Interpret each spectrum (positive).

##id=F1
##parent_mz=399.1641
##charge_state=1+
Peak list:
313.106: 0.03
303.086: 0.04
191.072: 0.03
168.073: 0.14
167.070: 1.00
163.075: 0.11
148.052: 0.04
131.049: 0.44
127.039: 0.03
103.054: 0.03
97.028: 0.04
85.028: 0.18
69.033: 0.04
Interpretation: Main product ions: 167.070 C9H11O3+, 131.049 C9H7O+, 85.028 C4H5O2+. The ion is C19H27O9+. RT = 6.5 min

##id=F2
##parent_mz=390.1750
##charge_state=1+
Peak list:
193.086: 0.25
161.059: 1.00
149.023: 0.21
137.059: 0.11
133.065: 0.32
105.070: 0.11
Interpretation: Fragments: 161.059 C10H9O2+, 133.065 C9H9O+. Likely formula C17H24O9 ([M+NH4]+, ion C17H28NO9+). RT = 6.5 min.
Chance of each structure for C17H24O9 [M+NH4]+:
Syringin, COc1cc(C=CCO)cc(OC)c1OC1OC(CO)C(O)C(O)C1O: 14%
something else: 86%

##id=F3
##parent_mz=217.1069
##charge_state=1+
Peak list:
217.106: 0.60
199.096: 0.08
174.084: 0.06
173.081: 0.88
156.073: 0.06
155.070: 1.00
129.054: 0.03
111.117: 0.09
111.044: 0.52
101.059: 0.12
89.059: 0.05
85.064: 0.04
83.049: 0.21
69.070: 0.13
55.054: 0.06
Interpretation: Fragments: 173.081 C8H13O4+, 155.070 C8H11O3+, 111.044 C6H7O2+, 101.059 C5H9O2+, 83.049 C5H7O+, 69.070 C5H9+. The ion is C10H17O5+. RT = 6.9 min

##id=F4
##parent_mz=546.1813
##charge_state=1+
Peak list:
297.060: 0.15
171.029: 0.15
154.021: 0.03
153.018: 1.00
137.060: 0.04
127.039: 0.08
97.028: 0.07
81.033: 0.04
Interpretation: Main product ions: 297.060 C13H13O8+, 171.029 C7H7O5+, 153.018 C7H5O4+, 127.039 C6H7O3+, 97.028 C5H5O2+, 81.033 C5H5O+. Likely formula C23H28O14 ([M+NH4]+, ion C23H32NO14+). RT = 6.8 min.
Chance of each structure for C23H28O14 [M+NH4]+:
Debenzoylgalloylpaeoniflorin, CC12CC3(O)OC(O1)C1(CO)C3CC21OC1OC(COC(=O)c2cc(O)c(O)c(O)c2)C(O)C(O)C1O: 19%
COc1cc(C(O)C(CO)OC2OC(COC(=O)c3cc(O)c(O)c(O)c3)C(O)C(O)C2O)ccc1O: 13%
COc1ccc(C(O)C(O)CO)cc1OC1OC(COC(=O)c2cc(O)c(O)c(O)c2)C(O)C(O)C1O: 6%
CC12CC(O)C3CC1(OC1OC(COC(=O)c4cc(O)c(O)c(O)c4)C(O)C(O)C1O)C3(CO)C(=O)O2: 5%
COc1cc(C(O)C(O)CO)ccc1OC1OC(COC(=O)c2cc(O)c(O)c(O)c2)C(O)C(O)C1O (in silico): 4%
something else: 53%

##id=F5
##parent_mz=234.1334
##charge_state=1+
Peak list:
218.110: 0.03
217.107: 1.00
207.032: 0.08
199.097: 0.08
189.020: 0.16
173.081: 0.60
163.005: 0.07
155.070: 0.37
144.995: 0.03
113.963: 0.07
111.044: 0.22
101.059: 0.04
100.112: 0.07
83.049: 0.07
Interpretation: Assigned ions: 217.107 C10H17O5+, 173.081 C8H13O4+. The ion is C10H20NO5+. RT = 6.8 min

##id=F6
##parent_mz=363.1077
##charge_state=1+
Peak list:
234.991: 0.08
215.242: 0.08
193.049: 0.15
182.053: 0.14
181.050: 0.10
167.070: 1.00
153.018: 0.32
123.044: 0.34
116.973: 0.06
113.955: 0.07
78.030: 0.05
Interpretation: Peaks explained: 167.070 C9H11O3+, 153.018 C7H5O4+, 123.044 C7H7O2+. Likely formula C18H18O8 ([M+H]+, ion C18H19O8+). RT = 6.9 min

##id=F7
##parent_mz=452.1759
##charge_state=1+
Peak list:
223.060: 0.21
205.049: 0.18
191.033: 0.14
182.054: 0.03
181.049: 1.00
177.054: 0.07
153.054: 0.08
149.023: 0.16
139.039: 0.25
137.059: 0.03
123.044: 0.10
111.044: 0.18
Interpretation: Peaks explained: 223.060 C11H11O5+, 205.049 C11H9O4+, 181.049 C9H9O4+, 149.023 C8H5O3+, 139.039 C7H7O3+, 111.044 C6H7O2+. Likely formula C18H26O12 ([M+NH4]+, ion C18H30NO12+). RT = 6.6 min.
Chance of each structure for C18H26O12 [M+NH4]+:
COC(=O)CC1C(C(=O)OC)=COC(OC2OC(CO)C(O)C(O)C2O)C1=CCO: 35%
something else: 65%

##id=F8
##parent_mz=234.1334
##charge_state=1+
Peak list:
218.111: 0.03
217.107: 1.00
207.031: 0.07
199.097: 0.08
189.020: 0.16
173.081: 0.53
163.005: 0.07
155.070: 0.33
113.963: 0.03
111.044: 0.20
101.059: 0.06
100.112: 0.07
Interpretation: Peaks explained: 217.107 C10H17O5+, 173.081 C8H13O4+, 155.070 C8H11O3+. The ion is C10H20NO5+. RT = 6.6 min

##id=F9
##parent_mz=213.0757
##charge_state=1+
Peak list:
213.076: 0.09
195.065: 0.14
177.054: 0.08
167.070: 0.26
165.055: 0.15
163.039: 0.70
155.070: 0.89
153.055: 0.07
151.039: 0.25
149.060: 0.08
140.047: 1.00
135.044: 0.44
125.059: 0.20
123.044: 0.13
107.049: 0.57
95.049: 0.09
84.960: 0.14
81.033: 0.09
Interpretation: Peaks explained: 167.070 C9H11O3+, 163.039 C9H7O3+, 155.070 C8H11O3+, 151.039 C8H7O3+, 135.044 C8H7O2+, 107.049 C7H7O+. The ion is C10H13O5+. RT = 6.7 min

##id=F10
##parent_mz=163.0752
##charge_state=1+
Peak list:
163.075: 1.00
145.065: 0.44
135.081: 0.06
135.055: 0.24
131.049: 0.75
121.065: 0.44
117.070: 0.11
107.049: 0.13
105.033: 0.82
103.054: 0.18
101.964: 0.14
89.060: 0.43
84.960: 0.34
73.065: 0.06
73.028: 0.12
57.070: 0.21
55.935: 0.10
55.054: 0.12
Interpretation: Fragments: 131.049 C9H7O+, 105.033 C7H5O+. The ion is C10H11O2+. RT = 6.7 min

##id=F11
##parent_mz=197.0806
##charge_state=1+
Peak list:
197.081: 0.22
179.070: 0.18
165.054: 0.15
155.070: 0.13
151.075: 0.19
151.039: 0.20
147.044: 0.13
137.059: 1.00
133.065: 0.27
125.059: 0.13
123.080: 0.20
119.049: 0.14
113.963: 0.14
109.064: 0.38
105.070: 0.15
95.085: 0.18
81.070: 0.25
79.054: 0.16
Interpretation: Fragments: 137.059 C8H9O2+, 133.065 C9H9O+, 109.064 C7H9O+. The ion is C10H13O4+. RT = 6.9 min

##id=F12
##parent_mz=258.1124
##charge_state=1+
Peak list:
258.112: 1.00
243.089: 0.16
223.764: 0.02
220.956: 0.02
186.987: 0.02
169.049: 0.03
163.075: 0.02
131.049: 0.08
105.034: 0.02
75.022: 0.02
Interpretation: Assigned ions: 163.075 C10H11O2+, 131.049 C9H7O+, 105.034 C7H5O+. The ion is C15H16NO3+. RT = 6.9 min

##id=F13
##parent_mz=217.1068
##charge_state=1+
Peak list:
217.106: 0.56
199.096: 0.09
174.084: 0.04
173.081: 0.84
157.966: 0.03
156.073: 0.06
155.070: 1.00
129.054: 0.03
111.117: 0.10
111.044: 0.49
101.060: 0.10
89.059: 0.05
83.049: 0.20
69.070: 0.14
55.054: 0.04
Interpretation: Peaks explained: 173.081 C8H13O4+, 155.070 C8H11O3+. The ion is C10H17O5+. RT = 6.7 min

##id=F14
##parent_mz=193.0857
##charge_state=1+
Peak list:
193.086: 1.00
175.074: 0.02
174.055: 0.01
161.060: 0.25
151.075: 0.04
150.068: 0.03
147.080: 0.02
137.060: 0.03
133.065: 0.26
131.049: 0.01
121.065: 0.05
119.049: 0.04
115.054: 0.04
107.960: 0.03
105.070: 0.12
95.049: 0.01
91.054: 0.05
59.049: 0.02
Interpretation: Peaks explained: 161.060 C10H9O2+, 133.065 C9H9O+, 121.065 C8H9O+, 105.070 C8H9+. The ion is C11H13O3+. Class: Phenols. RT = 6.8 min

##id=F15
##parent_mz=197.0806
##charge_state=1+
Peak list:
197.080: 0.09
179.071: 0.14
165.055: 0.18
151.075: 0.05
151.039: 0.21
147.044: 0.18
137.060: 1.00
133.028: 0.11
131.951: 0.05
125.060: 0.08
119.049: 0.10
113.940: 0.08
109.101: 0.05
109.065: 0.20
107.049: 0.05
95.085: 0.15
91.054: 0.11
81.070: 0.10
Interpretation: Peaks explained: 151.039 C8H7O3+, 137.060 C8H9O2+, 109.065 C7H9O+. The ion is C10H13O4+. RT = 6.7 min

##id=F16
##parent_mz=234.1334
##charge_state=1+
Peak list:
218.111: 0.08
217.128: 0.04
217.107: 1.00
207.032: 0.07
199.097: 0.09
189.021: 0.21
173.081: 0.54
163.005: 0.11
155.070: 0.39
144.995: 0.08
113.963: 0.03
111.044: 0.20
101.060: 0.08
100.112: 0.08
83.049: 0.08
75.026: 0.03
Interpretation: The ion is C10H20NO5+. RT = 6.9 min

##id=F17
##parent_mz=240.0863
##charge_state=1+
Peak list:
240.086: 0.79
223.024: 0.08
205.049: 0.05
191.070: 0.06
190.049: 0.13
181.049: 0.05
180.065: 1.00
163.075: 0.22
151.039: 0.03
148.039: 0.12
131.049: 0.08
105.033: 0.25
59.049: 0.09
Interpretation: Main product ions: 190.049 C10H8NO3+, 180.065 C9H10NO3+, 163.075 C10H11O2+, 148.039 C8H6NO2+, 105.033 C7H5O+, 59.049 C3H7O+. Tentative composition C11H14NO5+. RT = 6.7 min

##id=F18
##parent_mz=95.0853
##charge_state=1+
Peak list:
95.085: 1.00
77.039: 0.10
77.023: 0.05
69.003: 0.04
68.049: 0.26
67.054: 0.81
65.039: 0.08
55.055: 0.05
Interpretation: Fragments: 67.054 C5H7+, 65.039 C5H5+, 55.055 C4H7+. The ion is C7H11+. RT = 6.6 min

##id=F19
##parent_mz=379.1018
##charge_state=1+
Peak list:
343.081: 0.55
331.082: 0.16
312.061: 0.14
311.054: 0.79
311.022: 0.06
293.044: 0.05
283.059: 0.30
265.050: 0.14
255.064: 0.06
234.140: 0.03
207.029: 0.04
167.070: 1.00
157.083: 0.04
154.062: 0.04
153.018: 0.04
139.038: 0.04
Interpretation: Fragments: 343.081 C18H15O7+, 311.054 C17H11O6+, 167.070 C9H11O3+. Likely formula C18H18O9 ([M+H]+, ion C18H19O9+). RT = 6.5 min

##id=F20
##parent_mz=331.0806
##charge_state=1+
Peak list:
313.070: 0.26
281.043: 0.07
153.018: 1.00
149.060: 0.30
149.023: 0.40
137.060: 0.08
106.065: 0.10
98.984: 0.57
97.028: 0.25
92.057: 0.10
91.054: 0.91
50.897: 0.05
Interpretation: Main product ions: 313.070 C17H13O6+, 153.018 C7H5O4+, 149.060 C9H9O2+, 149.023 C8H5O3+, 97.028 C5H5O2+, 91.054 C7H7+. The ion is C17H15O7+. RT = 6.9 min

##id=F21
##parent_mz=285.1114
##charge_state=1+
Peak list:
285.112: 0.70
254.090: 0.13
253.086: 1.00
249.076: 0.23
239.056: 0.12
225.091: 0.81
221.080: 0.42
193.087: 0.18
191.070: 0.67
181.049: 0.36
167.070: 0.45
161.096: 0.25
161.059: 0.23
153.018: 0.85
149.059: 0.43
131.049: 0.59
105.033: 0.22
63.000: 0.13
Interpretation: Fragments: 253.086 C16H13O3+, 153.018 C7H5O4+. The ion is C17H17O4+. RT = 6.6 min

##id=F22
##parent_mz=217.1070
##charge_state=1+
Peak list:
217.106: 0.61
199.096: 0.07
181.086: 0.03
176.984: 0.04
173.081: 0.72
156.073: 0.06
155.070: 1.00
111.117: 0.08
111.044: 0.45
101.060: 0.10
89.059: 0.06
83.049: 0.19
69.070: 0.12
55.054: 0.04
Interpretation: Assigned ions: 173.081 C8H13O4+, 155.070 C8H11O3+, 111.044 C6H7O2+, 83.049 C5H7O+. The ion is C10H17O5+. RT = 6.6 min

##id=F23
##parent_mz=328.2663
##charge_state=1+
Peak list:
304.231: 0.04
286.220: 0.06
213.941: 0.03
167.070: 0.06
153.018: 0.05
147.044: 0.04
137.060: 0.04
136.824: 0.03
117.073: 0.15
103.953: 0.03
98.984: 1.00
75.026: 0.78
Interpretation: No confident match or formula. RT = 6.6 min

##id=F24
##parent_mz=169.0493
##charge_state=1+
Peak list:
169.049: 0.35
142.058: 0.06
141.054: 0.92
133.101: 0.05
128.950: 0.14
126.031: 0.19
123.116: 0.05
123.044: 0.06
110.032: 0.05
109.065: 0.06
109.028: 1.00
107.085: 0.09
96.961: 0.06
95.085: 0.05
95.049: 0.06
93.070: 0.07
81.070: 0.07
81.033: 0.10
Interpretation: Fragments: 141.054 C7H9O3+, 109.028 C6H5O2+, 81.033 C5H5O+. Likely formula C8H8O4 ([M+H]+, ion C8H9O4+). RT = 6.8 min.
Chance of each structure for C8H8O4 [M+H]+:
2,6-Dimethoxyquinone, COC1=CC(=O)C=C(OC)C1=O: 16%
2,5-Dimethoxy-1,4-benzoquinone, COC1=CC(=O)C(OC)=CC1=O: 10%
4,5-dimethoxycyclohexa-3,5-diene-1,2-dione, COC1=CC(=O)C(=O)C=C1OC: 4%
3,5-dimethoxycyclohexa-3,5-diene-1,2-dione, COC1=CC(=O)C(=O)C(OC)=C1: 4%
something else: 66%

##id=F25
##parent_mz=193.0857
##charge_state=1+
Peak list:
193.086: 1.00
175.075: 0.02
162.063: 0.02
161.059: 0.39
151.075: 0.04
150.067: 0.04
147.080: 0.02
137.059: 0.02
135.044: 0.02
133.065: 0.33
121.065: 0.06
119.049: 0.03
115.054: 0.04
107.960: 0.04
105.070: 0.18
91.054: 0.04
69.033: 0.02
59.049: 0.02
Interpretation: Fragments: 161.059 C10H9O2+, 133.065 C9H9O+, 105.070 C8H9+. The ion is C11H13O3+. Possibly an in-source product of F21. RT = 6.6 min

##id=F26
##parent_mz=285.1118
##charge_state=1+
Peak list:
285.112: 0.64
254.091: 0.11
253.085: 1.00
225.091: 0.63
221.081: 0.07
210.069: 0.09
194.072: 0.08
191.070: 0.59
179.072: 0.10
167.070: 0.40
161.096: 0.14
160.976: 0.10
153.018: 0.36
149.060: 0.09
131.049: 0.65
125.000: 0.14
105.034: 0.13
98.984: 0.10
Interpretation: Main product ions: 253.085 C16H13O3+, 225.091 C15H13O2+, 131.049 C9H7O+. The ion is C17H17O4+. RT = 6.8 min

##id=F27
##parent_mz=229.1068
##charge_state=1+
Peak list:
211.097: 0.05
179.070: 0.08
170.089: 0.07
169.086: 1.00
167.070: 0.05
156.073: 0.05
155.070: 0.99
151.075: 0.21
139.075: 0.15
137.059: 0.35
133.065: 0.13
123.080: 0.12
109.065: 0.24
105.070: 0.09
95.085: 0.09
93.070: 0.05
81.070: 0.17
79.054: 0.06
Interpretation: Main product ions: 169.086 C9H13O3+, 155.070 C8H11O3+, 137.059 C8H9O2+. Likely formula C11H16O5 ([M+H]+, ion C11H17O5+). RT = 6.9 min

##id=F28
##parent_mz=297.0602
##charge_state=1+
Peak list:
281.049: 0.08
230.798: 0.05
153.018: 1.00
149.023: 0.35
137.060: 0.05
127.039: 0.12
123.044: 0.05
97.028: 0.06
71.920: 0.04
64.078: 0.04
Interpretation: Main product ions: 153.018 C7H5O4+, 149.023 C8H5O3+, 127.039 C6H7O3+, 97.028 C5H5O2+. Tentative composition C13H13O8+. RT = 6.5 min

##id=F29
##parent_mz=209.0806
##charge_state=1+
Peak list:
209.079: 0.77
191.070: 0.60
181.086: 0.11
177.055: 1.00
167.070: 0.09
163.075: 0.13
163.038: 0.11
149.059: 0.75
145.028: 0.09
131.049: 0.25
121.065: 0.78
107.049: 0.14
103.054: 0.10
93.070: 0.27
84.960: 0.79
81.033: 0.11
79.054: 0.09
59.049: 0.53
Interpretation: Fragment formulas: 177.055 C10H9O3+, 121.065 C8H9O+. The ion is C11H13O4+. RT = 6.5 min.
Chance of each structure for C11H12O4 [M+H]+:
Sinapaldehyde, COc1cc(C=CC=O)cc(OC)c1O: 19%
Methyl ferulate, COC(=O)C=Cc1ccc(O)c(OC)c1: 6%
something else: 75%

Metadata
Organisms in the study include: Bacteria, Fungi
Acquired on: Q Exactive Plus
Run details: method: reverse phase LC-MS/MS, Q Exactive Plus; material: wood shavings extract
Title: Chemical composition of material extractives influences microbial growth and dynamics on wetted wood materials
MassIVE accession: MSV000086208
